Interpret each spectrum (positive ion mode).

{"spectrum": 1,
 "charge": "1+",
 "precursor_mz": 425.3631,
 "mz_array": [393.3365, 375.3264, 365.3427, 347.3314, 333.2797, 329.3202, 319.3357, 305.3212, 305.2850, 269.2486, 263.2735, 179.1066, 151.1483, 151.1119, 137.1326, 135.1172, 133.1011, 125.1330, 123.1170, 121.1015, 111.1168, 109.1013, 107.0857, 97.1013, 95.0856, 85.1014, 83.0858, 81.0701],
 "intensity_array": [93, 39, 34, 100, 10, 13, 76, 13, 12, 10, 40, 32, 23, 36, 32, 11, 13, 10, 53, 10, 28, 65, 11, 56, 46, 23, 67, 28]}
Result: Ion formula C26H49O4+; adduct and structure open. Confidence 0.99. tR 724 s.
Peaks: 81.0701 = C6H9+; 83.0858 = C6H11+; 85.1014 = C6H13+; 95.0856 = C7H11+; 97.1013 = C7H13+; 107.0857 = C8H11+; 109.1013 = C8H13+; 111.1168 = C8H15+; 121.1015 = C9H13+; 123.1170 = C9H15+; 125.1330 = C9H17+; 133.1011 = C10H13+; 135.1172 = C10H15+; 137.1326 = C10H17+; 151.1119 = C10H15O+; 151.1483 = C11H19+; 179.1066 = C11H15O2+; 263.2735 = C19H35+; 269.2486 = C17H33O2+; 305.2850 = C21H37O+; 305.3212 = C22H41+; 319.3357 = C23H43+; 329.3202 = C24H41+ (C2H8O4 lost); 347.3314 = C24H43O+ (C2H6O3 lost); 365.3427 = C24H45O2+ (C2H4O2 lost); 375.3264 = C25H43O2+ (CH6O2 lost); 393.3365 = C25H45O3+ (CH4O lost)

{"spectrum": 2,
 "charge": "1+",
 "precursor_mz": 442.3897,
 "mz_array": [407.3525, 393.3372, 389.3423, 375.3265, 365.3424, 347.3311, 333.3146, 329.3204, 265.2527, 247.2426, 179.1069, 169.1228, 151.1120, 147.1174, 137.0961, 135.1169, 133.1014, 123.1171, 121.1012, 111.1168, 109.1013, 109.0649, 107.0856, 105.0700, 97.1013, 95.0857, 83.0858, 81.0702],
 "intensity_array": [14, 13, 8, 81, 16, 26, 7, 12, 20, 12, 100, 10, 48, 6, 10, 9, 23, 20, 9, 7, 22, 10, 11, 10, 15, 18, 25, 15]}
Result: Ion formula C26H52NO4+; adduct and structure open. Confidence 1.00. tR 725 s.
Peaks: 81.0702 = C6H9+; 83.0858 = C6H11+; 95.0857 = C7H11+; 97.1013 = C7H13+; 105.0700 = C8H9+; 107.0856 = C8H11+; 109.0649 = C7H9O+; 109.1013 = C8H13+; 111.1168 = C8H15+; 121.1012 = C9H13+; 123.1171 = C9H15+; 133.1014 = C10H13+; 135.1169 = C10H15+; 137.0961 = C9H13O+; 147.1174 = C11H15+; 151.1120 = C10H15O+; 169.1228 = C10H17O2+; 179.1069 = C11H15O2+; 265.2527 = C18H33O+; 329.3204 = C24H41+; 347.3311 = C24H43O+ (C2H9NO3 lost); 365.3424 = C24H45O2+ (C2H7NO2 lost); 375.3265 = C25H43O2+ (CH9NO2 lost); 389.3423 = C26H45O2+ (2 H2O + NH3 lost); 393.3372 = C25H45O3+ (CH7NO lost); 407.3525 = C26H47O3+ (H2O + NH3 lost)

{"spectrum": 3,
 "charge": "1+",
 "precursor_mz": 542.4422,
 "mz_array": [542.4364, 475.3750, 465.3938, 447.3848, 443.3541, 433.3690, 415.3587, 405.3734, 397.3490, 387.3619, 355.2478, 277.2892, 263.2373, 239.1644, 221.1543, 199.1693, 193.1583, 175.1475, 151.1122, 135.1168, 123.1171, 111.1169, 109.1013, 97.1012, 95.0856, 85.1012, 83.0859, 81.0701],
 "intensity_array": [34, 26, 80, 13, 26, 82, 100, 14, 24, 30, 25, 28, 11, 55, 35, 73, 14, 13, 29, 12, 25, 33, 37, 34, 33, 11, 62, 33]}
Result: C31H60NO6+; most likely C31H56O6 as [M+NH4]+. No structure assigned. Confidence 0.95. tR 728 s.
Peaks: 81.0701 = C6H9+; 83.0859 = C6H11+; 85.1012 = C6H13+; 95.0856 = C7H11+; 97.1012 = C7H13+; 109.1013 = C8H13+; 111.1169 = C8H15+; 123.1171 = C9H15+; 135.1168 = C10H15+; 151.1122 = C10H15O+; 175.1475 = C13H19+; 193.1583 = C13H21O+; 199.1693 = C12H23O2+; 221.1543 = C14H21O2+; 239.1644 = C14H23O3+; 263.2373 = C18H31O+; 277.2892 = C20H37+; 355.2478 = C20H35O5+; 405.3734 = C27H49O2+; 415.3587 = C28H47O2+; 433.3690 = C28H49O3+; 447.3848 = C29H51O3+ (C2H9NO3 lost); 465.3938 = C29H53O4+ (C2H7NO2 lost); 542.4364 = precursor

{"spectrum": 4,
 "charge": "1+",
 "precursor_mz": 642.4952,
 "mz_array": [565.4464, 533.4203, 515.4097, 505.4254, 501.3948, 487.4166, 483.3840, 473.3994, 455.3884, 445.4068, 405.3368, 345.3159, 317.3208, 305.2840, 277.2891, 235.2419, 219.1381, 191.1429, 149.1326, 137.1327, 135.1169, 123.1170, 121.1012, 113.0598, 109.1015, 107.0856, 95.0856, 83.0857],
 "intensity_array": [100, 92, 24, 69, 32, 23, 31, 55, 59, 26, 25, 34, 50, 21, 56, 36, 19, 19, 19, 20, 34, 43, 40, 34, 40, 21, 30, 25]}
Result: C36H68NO8+; most likely C36H64O8 as [M+NH4]+. No structure assigned. Confidence 0.98. tR 730 s.
Peaks: 83.0857 = C6H11+; 95.0856 = C7H11+; 107.0856 = C8H11+; 109.1015 = C8H13+; 113.0598 = C6H9O2+; 121.1012 = C9H13+; 123.1170 = C9H15+; 135.1169 = C10H15+; 137.1327 = C10H17+; 149.1326 = C11H17+; 191.1429 = C13H19O+; 219.1381 = C14H19O2+; 235.2419 = C17H31+; 277.2891 = C20H37+; 305.2840 = C21H37O+; 317.3208 = C23H41+; 345.3159 = C24H41O+; 405.3368 = C26H45O3+; 505.4254 = C32H57O4+; 515.4097 = C33H55O4+; 533.4203 = C33H57O5+; 565.4464 = C34H61O6+ (C2H7NO2 lost)

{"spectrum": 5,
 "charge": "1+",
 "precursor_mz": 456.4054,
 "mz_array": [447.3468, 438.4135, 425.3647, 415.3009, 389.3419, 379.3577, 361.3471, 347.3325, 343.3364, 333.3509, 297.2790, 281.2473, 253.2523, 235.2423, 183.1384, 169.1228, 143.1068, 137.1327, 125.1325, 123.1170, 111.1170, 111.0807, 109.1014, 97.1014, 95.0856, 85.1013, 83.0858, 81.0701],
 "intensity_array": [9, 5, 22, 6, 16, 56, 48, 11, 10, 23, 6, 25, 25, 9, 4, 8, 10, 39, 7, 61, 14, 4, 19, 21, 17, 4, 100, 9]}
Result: Ion formula C27H54NO4+; adduct and structure open. Confidence 0.99. tR 731 s.
Peaks: 81.0701 = C6H9+; 83.0858 = C6H11+; 95.0856 = C7H11+; 97.1014 = C7H13+; 109.1014 = C8H13+; 111.1170 = C8H15+; 123.1170 = C9H15+; 125.1325 = C9H17+; 137.1327 = C10H17+; 143.1068 = C8H15O2+; 169.1228 = C10H17O2+; 235.2423 = C17H31+; 253.2523 = C17H33O+; 281.2473 = C18H33O2+; 297.2790 = C19H37O2+; 343.3364 = C25H43+; 361.3471 = C25H45O+ (C2H9NO3 lost); 379.3577 = C25H47O2+ (C2H7NO2 lost); 389.3419 = C26H45O2+ (CH9NO2 lost)

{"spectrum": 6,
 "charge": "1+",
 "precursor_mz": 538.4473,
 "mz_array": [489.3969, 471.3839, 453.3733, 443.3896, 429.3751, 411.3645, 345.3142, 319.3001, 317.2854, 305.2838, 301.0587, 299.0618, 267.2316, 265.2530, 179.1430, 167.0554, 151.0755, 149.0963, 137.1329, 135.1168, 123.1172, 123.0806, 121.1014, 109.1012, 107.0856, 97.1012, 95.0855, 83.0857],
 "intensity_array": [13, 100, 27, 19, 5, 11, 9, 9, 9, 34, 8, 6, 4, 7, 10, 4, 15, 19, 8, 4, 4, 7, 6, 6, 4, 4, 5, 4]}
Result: C32H60NO5+; most likely C32H56O5 as [M+NH4]+. No structure assigned. Confidence 0.99. tR 733 s.
Peaks: 83.0857 = C6H11+; 95.0855 = C7H11+; 107.0856 = C8H11+; 109.1012 = C8H13+; 121.1014 = C9H13+; 123.0806 = C8H11O+; 123.1172 = C9H15+; 137.1329 = C10H17+; 149.0963 = C10H13O+; 151.0755 = C9H11O2+; 179.1430 = C12H19O+; 265.2530 = C18H33O+; 305.2838 = C21H37O+; 319.3001 = C22H39O+; 443.3896 = C30H51O2+ (C2H9NO3 lost); 453.3733 = C31H49O2+ (CH11NO3 lost); 471.3839 = C31H51O3+ (CH9NO2 lost)

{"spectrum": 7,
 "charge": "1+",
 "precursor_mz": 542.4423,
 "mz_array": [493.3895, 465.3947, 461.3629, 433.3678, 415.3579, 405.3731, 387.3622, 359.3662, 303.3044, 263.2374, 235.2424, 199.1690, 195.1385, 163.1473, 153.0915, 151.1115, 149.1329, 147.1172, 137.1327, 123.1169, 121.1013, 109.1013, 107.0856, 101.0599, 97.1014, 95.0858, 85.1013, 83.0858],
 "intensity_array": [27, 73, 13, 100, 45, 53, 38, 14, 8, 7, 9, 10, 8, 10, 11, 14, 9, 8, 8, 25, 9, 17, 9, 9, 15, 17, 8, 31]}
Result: C31H60NO6+; most likely C31H56O6 as [M+NH4]+. No structure assigned. Likely class: Fatty Acyls. Confidence 0.99. tR 735 s.
Peaks: 83.0858 = C6H11+; 85.1013 = C6H13+; 95.0858 = C7H11+; 97.1014 = C7H13+; 101.0599 = C5H9O2+; 107.0856 = C8H11+; 109.1013 = C8H13+; 121.1013 = C9H13+; 123.1169 = C9H15+; 137.1327 = C10H17+; 147.1172 = C11H15+; 149.1329 = C11H17+; 151.1115 = C10H15O+; 153.0915 = C9H13O2+; 195.1385 = C12H19O2+; 199.1690 = C12H23O2+; 235.2424 = C17H31+; 263.2374 = C18H31O+; 303.3044 = C22H39+; 405.3731 = C27H49O2+; 415.3579 = C28H47O2+; 433.3678 = C28H49O3+; 461.3629 = C29H49O4+ (C2H11NO2 lost); 465.3947 = C29H53O4+ (C2H7NO2 lost); 493.3895 = C30H53O5+ (CH7NO lost)

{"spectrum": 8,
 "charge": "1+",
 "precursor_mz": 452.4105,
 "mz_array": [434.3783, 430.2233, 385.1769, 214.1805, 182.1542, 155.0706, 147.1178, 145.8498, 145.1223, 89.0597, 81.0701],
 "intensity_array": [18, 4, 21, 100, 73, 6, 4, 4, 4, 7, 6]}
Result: Ion formula C28H54NO3+; adduct and structure open. Confidence 0.95. tR 748 s.
Peaks: 81.0701 = C6H9+; 145.1223 = C8H17O2+; 155.0706 = C8H11O3+; 182.1542 = C11H20NO+; 214.1805 = C12H24NO2+

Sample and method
Source given for the study: environmental samples
Acquired on: Q Exactive
Preparation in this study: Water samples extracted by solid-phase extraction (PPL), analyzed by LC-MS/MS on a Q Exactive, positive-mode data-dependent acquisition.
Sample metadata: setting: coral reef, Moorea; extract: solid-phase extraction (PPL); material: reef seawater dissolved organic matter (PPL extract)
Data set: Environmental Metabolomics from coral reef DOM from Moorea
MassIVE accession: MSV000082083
